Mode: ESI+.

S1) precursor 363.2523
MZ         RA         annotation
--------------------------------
95.0854    3528       C7H11+
97.0650    1213       C6H9O+
97.1013    1285       C7H13+
104.9924   1684
109.1013   4066       C8H13+
111.0046   839
121.1013   2240       C9H13+
123.0804   2074       C8H11O+
123.1169   4022       C9H15+
134.1121   830
135.1160   1585       C10H15+
137.0966   2171       C9H13O+
137.1328   2158       C10H17+
149.0234   10000      C8H5O3+
149.1335   1571       C11H17+
151.1481   1140       C11H19+
153.1267   1117       C10H17O+
159.8311   891
163.1133   1184
163.1468   1206
191.1802   1231       C14H23+
251.0470   1796
274.0984   871
307.1100   1817
319.2979   1405
331.9503   793
345.3168   3282
Assignment: Ion C22H35O4+, likely [M+H]+ of C22H34O4; structure open. Likely class: Benzene and substituted derivatives. RT 26.1 min.

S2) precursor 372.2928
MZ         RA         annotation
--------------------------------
95.0855    269        C7H11+
97.1011    213        C7H13+
101.0421   70         C5H9S+
109.1013   244        C8H13+
111.1170   110        C8H15+
116.9680   88
123.1169   140        C9H15+
137.1327   64         C10H17+
145.0320   112        C6H9O2S+
195.0366   350
196.0399   354
217.1225   55
268.3005   1571       C18H38N+
283.2451   445        C18H35S+ (loss of C3H7NO2)
309.2620   153        C20H37S+ (loss of CH5NO2)
326.2881   1036       C20H40NS+ (loss of CH2O2)
330.0117   52
355.2672   989        C21H39O2S+ (loss of NH3)
372.2936   10000      C21H42NO2S+ precursor
Assignment: Ion C21H42NO2S+, likely [M+H]+ of C21H41NO2S; structure open. Likely class: Carboxylic acids and derivatives. RT 25.9 min.
Structure candidates for C21H41NO2S [M+H]+, most likely first: 22% CCCCCCCCCCCCCCCCCC1NC(C(=O)O)CS1 (in silico) | 78% not listed

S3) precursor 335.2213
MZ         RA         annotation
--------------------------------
93.0780    849
95.0853    6853       C7H11+
97.1011    1366       C7H13+
101.0552   788
109.1010   4280       C8H13+
121.1014   2455       C9H13+
123.0807   1873       C8H11O+
123.1170   3404       C9H15+
128.9535   2003
133.1008   1399       C10H13+
135.0809   954        C9H11O+
135.1169   1602       C10H15+
137.1329   1405       C10H17+
149.0233   10000      C8H5O3+
149.0596   5887       C9H9O2+
149.1321   2582       C11H17+
163.1498   1392
164.9207   1222
181.1226   1084       C11H17O2+
191.1787   1155       C14H23+
225.9312   851
251.2005   1033       C16H27O2+ (loss of C4H4O2)
257.2256   2420       C19H29+ (loss of CH2O4)
299.2783   1415
317.2443   2116
317.2859   3620
Assignment: Ion C20H31O4+, likely [M+H]+ of C20H30O4; structure open. RT 22.5 min.

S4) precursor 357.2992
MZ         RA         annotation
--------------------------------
95.0854    2767       C7H11+
97.1011    1355       C7H13+
107.0857   861        C8H11+
109.1012   2259       C8H13+
111.1168   706        C8H15+
121.1014   3740       C9H13+
123.1168   1234       C9H15+
135.1172   3705       C10H15+
139.1123   595        C9H15O+
149.0596   668
149.1328   2962       C11H17+
151.1486   699        C11H19+
153.1273   608        C10H17O+
163.1485   1550       C12H19+
165.1641   899        C12H21+
167.1433   618        C11H19O+
177.1639   859        C13H21+
191.1804   742        C14H23+
247.2425   10000      C18H31+
265.2532   9894       C18H33O+ (loss of C3H8O3)
268.9966   1363
283.2643   666        C18H35O2+ (loss of C3H6O2)
285.0100   985
286.0088   635
287.0076   4604
338.3785   3048
339.2906   6295       C21H39O3+ (loss of H2O)
339.3824   885
Assignment: Ion C21H41O4+, likely [M+H]+ of C21H40O4; structure open. Likely class: Glycerolipids. RT 25.1 min.

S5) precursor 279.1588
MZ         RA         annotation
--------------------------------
95.0857    2346       C7H11+
97.1011    1458       C7H13+
109.1012   3152       C8H13+
111.0809   1714       C7H11O+
111.1170   1444       C8H15+
121.1012   2167       C9H13+
123.0817   1834
123.1169   2141       C9H15+
135.1182   1393
137.1325   1478       C10H17+
149.0233   10000      C8H5O3+
163.1485   1244       C12H19+
171.1836   995
181.1593   1732       C12H21O+ (loss of C4H2O3)
221.1129   1299
261.1425   1267
261.1821   1797
261.2204   3504
261.2581   4250
269.9773   1110
Assignment: Ion C16H23O4+, likely [M+H]+ of C16H22O4; structure open. RT 24.6 min.
Structure candidates for C16H22O4 [M+H]+, most likely first: 15% Dibutyl phthalate, CCCCOC(=O)c1ccccc1C(=O)OCCCC | 9% Diisobutyl phthalate, CC(C)COC(=O)c1ccccc1C(=O)OCC(C)C | 5% MEHP, CCCCC(CC)COC(=O)c1ccccc1C(=O)O | 71% not listed

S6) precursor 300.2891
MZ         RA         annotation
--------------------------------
95.0851    192        C7H11+
109.1018   104
123.1163   142        C9H15+
155.1180   203
156.1220   163
170.1416   182
171.1458   129
186.1861   184        C11H24NO+
187.1888   284
239.2368   196        C16H31O+ (loss of C2H7NO)
240.2688   163        C16H34N+ (loss of C2H4O2)
254.2845   469        C17H36N+ (loss of CH2O2)
264.2671   101
270.2795   1769       C17H36NO+ (loss of CH2O)
272.2950   483        C17H38NO+ (loss of CO)
282.2795   3198       C18H36NO+ (loss of H2O)
282.3145   493
283.2632   1426       C18H35O2+ (loss of NH3)
300.2904   10000      C18H38NO2+ precursor
Assignment: Ion C18H38NO2+, likely [M+H]+ of C18H37NO2; structure open. RT 23.2 min.
Structure candidates for C18H37NO2 [M+H]+, most likely first: 30% Palmitoylethanolamide, CCCCCCCCCCCCCCCC(=O)NCCO | 70% not listed

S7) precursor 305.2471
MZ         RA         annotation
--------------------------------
95.0854    126
107.0492   180        C7H7O+
109.1012   422        C8H13+
111.1168   130
135.0807   2421       C9H11O+
137.0599   147
147.0808   392        C10H11O+
149.0601   138
149.0964   673        C10H13O+
151.0756   3157       C9H11O2+
161.0964   400        C11H13O+
163.1119   185        C11H15O+
165.0912   3586       C10H13O2+
165.1640   181        C12H21+
175.1121   3906       C12H15O+
177.1275   433        C12H17O+
179.1070   150
189.1277   308        C13H17O+
203.1434   441        C14H19O+
217.1589   332        C15H21O+ (loss of C5H12O)
221.1538   236        C14H21O2+ (loss of C6H12)
231.1747   268        C16H23O+ (loss of C4H10O)
287.2372   369        C20H31O+ (loss of H2O)
305.2479   10000      C20H33O2+ precursor
Assignment: Composition C20H33O2+; not identified further. RT 25.5 min.

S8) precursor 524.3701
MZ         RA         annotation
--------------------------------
104.1069   4119       C5H14NO+
184.0735   10000      C5H15NO4P+
506.3602   1460       C26H53NO6P+ (loss of H2O)
524.3704   5513       C26H55NO7P+ precursor
Assignment: [M+H]+ of LPC 18:0, C26H54NO7P (rule-based lipid annotation). RT 24.3 min.

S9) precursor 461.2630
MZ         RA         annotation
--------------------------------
120.9663   1134
123.0807   429
176.9928   221        C3H7NaO5P+
195.0033   1411       C3H9NaO6P+
222.9770   660
301.2122   236
341.3054   5464
381.2982   915        C21H42NaO4+ (loss of HPO3)
443.2541   1198       C21H41NaO6P+ (loss of H2O)
443.3557   167
461.2645   10000      C21H43NaO7P+ precursor
Assignment: LPA 18:0, C21H43O7P, [M+Na]+ (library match). Compound class: lysophosphatidic acid. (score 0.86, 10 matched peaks). RT 24.2 min.

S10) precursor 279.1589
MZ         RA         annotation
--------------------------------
95.0854    2104       C7H11+
97.1012    1546       C7H13+
103.0139   675
108.1020   734
109.1016   1998       C8H13+
111.0804   1227       C7H11O+
111.1167   1274       C8H15+
121.1009   1684       C9H13+
123.1170   1773       C9H15+
125.0965   911        C8H13O+
135.1179   1506       C10H15+
137.1324   1435       C10H17+
149.0236   10000      C8H5O3+
153.1277   2141       C10H17O+
163.1472   1256
177.1634   1698       C13H21+
180.1032   599
222.7890   669
222.8086   609
261.1830   1104
261.2223   1990
261.2589   2382
Assignment: Ion C16H23O4+, likely [M+H]+ of C16H22O4; structure open. Likely class: Benzene and substituted derivatives. RT 25.6 min.
Structure candidates for C16H22O4 [M+H]+, most likely first: 15% Dibutyl phthalate, CCCCOC(=O)c1ccccc1C(=O)OCCCC | 9% Diisobutyl phthalate, CC(C)COC(=O)c1ccccc1C(=O)OCC(C)C | 5% MEHP, CCCCC(CC)COC(=O)c1ccccc1C(=O)O | 71% not listed

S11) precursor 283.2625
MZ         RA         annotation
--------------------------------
95.0855    602        C7H11+
97.0647    129        C6H9O+
97.1010    398        C7H13+
107.0859   106        C8H11+
109.1012   451        C8H13+
111.1172   261        C8H15+
121.1014   365        C9H13+
123.1167   349        C9H15+
125.0965   144        C8H13O+
125.1332   117        C9H17+
133.0860   271
135.1172   356        C10H15+
137.1331   216        C10H17+
149.0601   368
149.1330   348        C11H17+
161.0965   259
163.1479   252
165.1637   121        C12H21+
177.1640   169
183.1740   223        C12H23O+
209.0794   134
227.1061   157
247.2430   349        C18H31+ (loss of 2 H2O)
248.2444   202
264.2682   152
265.2126   133
265.2529   875        C18H33O+ (loss of H2O)
283.2631   10000      C18H35O2+ precursor
Assignment: Ion C18H35O2+, likely [M+H]+ of C18H34O2; structure open. RT 23.6 min.

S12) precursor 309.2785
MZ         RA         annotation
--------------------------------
95.0854    6543       C7H11+
97.1011    2918       C7H13+
109.1013   6254       C8H13+
111.1170   2570       C8H15+
113.0599   4534       C6H9O2+
121.1014   1568       C9H13+
123.0808   1430       C8H11O+
123.1169   5038       C9H15+
137.0961   2078       C9H13O+
137.1328   7428       C10H17+
141.0914   3419       C8H13O2+
149.1329   1578       C11H17+
151.1121   1695       C10H15O+
151.1485   2627       C11H19+
165.1278   2993       C11H17O+
165.1639   2499       C12H21+
179.1431   2174       C12H19O+
179.1801   2662       C13H23+
183.1384   6758       C11H19O2+
189.1644   1456
193.1590   1990       C13H21O+
197.1538   1260       C12H21O2+
207.1749   2603       C14H23O+
221.1907   1766       C15H25O+ (loss of C5H12O)
253.1223   1546
273.2586   2322       C20H33+ (loss of 2 H2O)
291.2681   4965       C20H35O+ (loss of H2O)
309.2774   10000      C20H37O2+ precursor
Assignment: Composition C20H37O2+; not identified further. RT 25.8 min.

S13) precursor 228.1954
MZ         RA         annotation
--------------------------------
93.0697    634        C7H9+
95.0854    5991       C7H11+
97.0647    551        C6H9O+
97.1011    1937       C7H13+
105.0699   368
107.0855   535        C8H11+
109.1012   5303       C8H13+
111.0805   787        C7H11O+
111.1169   445        C8H15+
119.0857   1349       C9H11+
121.1013   554        C9H13+
123.0807   535        C8H11O+
123.1169   941        C9H15+
125.0963   379
129.0912   364
133.1015   1854       C10H13+ (loss of C3H13NO2)
135.1171   673        C10H15+ (loss of C3H11NO2)
137.0964   1159
147.1172   1160       C11H15+ (loss of C2H11NO2)
149.1328   880        C11H17+ (loss of C2H9NO2)
151.1121   603        C10H15O+ (loss of C3H11NO)
151.1485   1515       C11H19+ (loss of C2H7NO2)
165.1641   465        C12H21+ (loss of CH5NO2)
175.1485   10000      C13H19+ (loss of 2 H2O + NH3)
193.1591   5205       C13H21O+ (loss of H2O + NH3)
210.1858   6143       C13H24NO+ (loss of H2O)
211.1698   2214       C13H23O2+ (loss of NH3)
228.1963   4253       C13H26NO2+ precursor
Assignment: Composition C13H26NO2+; not identified further. Likely class: Fatty Acyls. RT 26.1 min.

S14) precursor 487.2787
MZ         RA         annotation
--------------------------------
146.9820   2158       C2H5NaO4P+
176.9927   95         C3H7NaO5P+
341.3051   1630       C21H41O3+
443.2532   392        C21H41NaO6P+ (loss of C2H4O)
487.2801   10000      C23H45NaO7P+ precursor
Assignment: Ion C23H45NaO7P+, likely [M+Na]+ of C23H45O7P; structure open. Likely class: Glycerophospholipids. RT 23.4 min.
Structure candidates for C23H45O7P [M+Na]+, most likely first: 19% CCCCCCCCCCCCCCCCCC(=O)OCC(O)COP1(=O)OCCO1 (in silico) | 81% not listed

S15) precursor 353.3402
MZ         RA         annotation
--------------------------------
95.0854    5830       C7H11+
97.1011    5673       C7H13+
109.1011   9528       C8H13+
111.1169   7137       C8H15+
123.1170   10000      C9H15+
125.1330   1833       C9H17+
127.1119   2716       C8H15O+
128.9536   2045
135.1166   2039       C10H15+
137.1327   5699       C10H17+
149.1325   3341       C11H17+
151.1483   8903       C11H19+
163.1481   1479       C12H19+
165.1640   3328       C12H21+
167.1439   1552       C11H19O+
177.1642   1826       C13H21+
179.1800   2061       C13H23+
191.1796   3781       C14H23+
193.1961   2231       C14H25+
207.2110   1330       C15H27+
211.2055   1201       C14H27O+
225.2223   2585       C15H29O+
233.2267   2035
293.2843   2015       C20H37O+ (loss of C3H8O)
317.2833   1697
317.3208   1747       C23H41+ (loss of 2 H2O)
335.2952   6910
353.3413   4008       C23H45O2+ precursor
Assignment: Ion C23H45O2+, likely [M+H]+ of C23H44O2; structure open. RT 25.7 min.

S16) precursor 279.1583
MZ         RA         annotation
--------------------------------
109.1017   10000      C8H13+
123.1163   5753       C9H15+
135.1168   5742       C10H15+
137.9347   3471
153.0917   3846       C9H13O2+
181.8700   3087
237.1867   3553
261.1681   3212
261.2201   8744
Assignment: Composition C16H23O4+; not identified further. RT 23.6 min.

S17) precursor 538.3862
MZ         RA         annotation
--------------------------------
104.1070   4778       C5H14NO+
184.0735   10000      C5H15NO4P+
520.3762   1510       C27H55NO6P+ (loss of H2O)
538.3892   4077       C27H57NO7P+ precursor
Assignment: LPC 19:0, C27H56NO7P, [M+H]+; lysophosphatidylcholine by its class-specific fragments. RT 25.8 min.

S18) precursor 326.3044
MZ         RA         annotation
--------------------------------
267.2688   10000      C18H35O+ (loss of C2H5NO)
298.3109   1323       C19H40NO+ (loss of CO)
308.2952   416        C20H38NO+ (loss of H2O)
326.3087   1078       C20H40NO2+ precursor
Assignment: Ion C20H40NO2+, likely [M+H]+ of C20H39NO2; structure open. RT 24.0 min.
Structure candidates for C20H39NO2 [M+H]+, most likely first: 26% N-(2-oxoethyl)octadecanamide, CCCCCCCCCCCCCCCCCC(=O)NCC=O | 74% not listed

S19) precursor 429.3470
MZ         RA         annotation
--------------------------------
98.9841    151
309.2811   71
311.2948   714        C20H39O2+
312.2986   228
326.2824   84
341.0174   84
356.2589   407        C23H34NO2+ (loss of C4H11N)
369.3000   175
373.2852   1017       C23H37N2O2+ (loss of C4H8)
412.3213   2352       C27H42NO2+ (loss of NH3)
429.3471   10000      C27H45N2O2+ precursor
Assignment: Ion formula probably C27H45N2O2+. RT 24.4 min.

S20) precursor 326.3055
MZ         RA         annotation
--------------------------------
95.0855    5368       C7H11+
97.1011    3788       C7H13+
109.1012   6128       C8H13+
111.1169   1766       C8H15+
113.0961   325
121.1013   670        C9H13+
123.1171   2944       C9H15+
125.1333   367
135.1175   517        C10H15+
137.1329   1634       C10H17+
149.1324   565        C11H17+
151.1485   965        C11H19+
163.1484   449        C12H19+
164.9205   608
165.1639   335
249.2580   1363       C18H33+ (loss of C2H7NO2)
255.2683   347
266.9909   1052
267.2688   10000      C18H35O+ (loss of C2H5NO)
284.2942   544        C18H38NO+ (loss of C2H2O)
296.2949   591        C19H38NO+ (loss of CH2O)
298.3108   6222       C19H40NO+ (loss of CO)
307.3017   365
308.2950   1400       C20H38NO+ (loss of H2O)
308.3305   349
Assignment: Ion C20H40NO2+, likely [M+H]+ of C20H39NO2; structure open. RT 25.4 min.
Structure candidates for C20H39NO2 [M+H]+, most likely first: 36% N-(2-oxoethyl)octadecanamide, CCCCCCCCCCCCCCCCCC(=O)NCC=O | 64% not listed

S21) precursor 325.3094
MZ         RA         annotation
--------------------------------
95.0854    5433       C7H11+
97.1011    3957       C7H13+
99.0807    1448       C6H11O+
109.1012   10000      C8H13+
111.1169   4419       C8H15+
121.1014   2683       C9H13+
123.1170   9134       C9H15+
125.1327   1694       C9H17+
135.1170   1990       C10H15+
137.1328   4662       C10H17+
141.1276   1635       C9H17O+
149.1327   2326       C11H17+
151.1483   5898       C11H19+
163.1482   2309       C12H19+
165.1640   3292       C12H21+
177.1637   1567       C13H21+
179.1794   1674       C13H23+
183.1749   1326       C12H23O+
191.1799   2475
205.1017   1332
233.1644   1270
265.2519   1407       C18H33O+ (loss of C3H8O)
282.2797   2636
282.3169   3965
289.2901   1496       C21H37+ (loss of 2 H2O)
307.2619   2091
307.3012   2447       C21H39O+ (loss of H2O)
308.2954   1381
Assignment: Ion C21H41O2+, likely [M+H]+ of C21H40O2; structure open. RT 22.1 min.

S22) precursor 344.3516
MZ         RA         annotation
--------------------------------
102.0913   432        C5H12NO+
106.0862   145        C4H12NO2+
254.2846   93
268.3003   2981       C18H38N+ (loss of C3H8O2)
272.2951   1294       C17H38NO+ (loss of C4H8O)
283.2634   249
308.3313   91
326.3425   225        C21H44NO+ (loss of H2O)
344.3526   10000      C21H46NO2+ precursor
Assignment: Composition C21H46NO2+; not identified further. RT 23.4 min.

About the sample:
Species: Homo sapiens
Instrument: LTQ Orbitrap Velos
Run details: time: 0 hours; treatment: MERS-CoV delta4b mutant infection; method: lipidomics, positive mode; material: Calu-3 2B4 cells
Study: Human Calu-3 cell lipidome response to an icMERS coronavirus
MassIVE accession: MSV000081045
